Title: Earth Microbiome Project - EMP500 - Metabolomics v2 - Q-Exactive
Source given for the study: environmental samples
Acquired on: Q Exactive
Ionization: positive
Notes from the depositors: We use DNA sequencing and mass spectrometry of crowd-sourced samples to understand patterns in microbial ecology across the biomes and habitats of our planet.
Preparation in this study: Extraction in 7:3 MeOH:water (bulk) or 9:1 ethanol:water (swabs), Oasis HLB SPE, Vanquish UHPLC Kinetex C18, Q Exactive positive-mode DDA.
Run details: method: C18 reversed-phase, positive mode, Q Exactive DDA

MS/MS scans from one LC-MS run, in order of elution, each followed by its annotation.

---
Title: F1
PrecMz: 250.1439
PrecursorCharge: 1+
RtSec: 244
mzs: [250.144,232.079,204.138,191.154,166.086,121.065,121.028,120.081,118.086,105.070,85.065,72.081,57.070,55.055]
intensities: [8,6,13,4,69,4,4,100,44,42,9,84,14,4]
label: ["C14H20NO3+ (precursor)",null,"C13H18NO+ (CH2O2 lost)",null,"C9H12NO2+ (C5H8O lost)","C8H9O+",null,"C8H10N+","C5H12NO2+","C8H9+","C5H9O+","C4H10N+","C4H9+","C4H7+"]
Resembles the [M+H]+ spectrum of Phe-C6:0 (CCCCCC(=O)NC(Cc1ccccc1)C(=O)O, m/z 264.1594); the precursor differs by -CH2. 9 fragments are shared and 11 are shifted. That gives C14H19NO3 ([M+H]+). Suggests one CH2 fewer (demethylated form or lower homolog). Treat the relationship as a lead only.

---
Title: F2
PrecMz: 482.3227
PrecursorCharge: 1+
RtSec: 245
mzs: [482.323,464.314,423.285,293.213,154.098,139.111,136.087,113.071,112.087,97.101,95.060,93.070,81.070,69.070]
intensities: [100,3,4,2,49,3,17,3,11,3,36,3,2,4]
label: ["C25H44N3O6+ (precursor)",null,"C23H39N2O5+ (C2H5NO lost)",null,"C7H12N3O+","C9H15O+","C7H10N3+","C5H9N2O+","C5H10N3+","C7H13+","C5H7N2+","C7H9+","C6H9+","C5H9+"]
Formula only (level 4): C25H43N3O6, [M+H]+.

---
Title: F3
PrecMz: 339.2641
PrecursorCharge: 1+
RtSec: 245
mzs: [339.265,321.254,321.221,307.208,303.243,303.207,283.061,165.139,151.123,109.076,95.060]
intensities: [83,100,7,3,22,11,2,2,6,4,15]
label: ["C19H35N2O3+ (precursor)","C19H33N2O2+ (H2O lost)",null,null,"C19H31N2O+ (2 H2O lost)",null,null,null,"C9H15N2+","C6H9N2+","C5H7N2+"]
The ion is C19H35N2O3+.
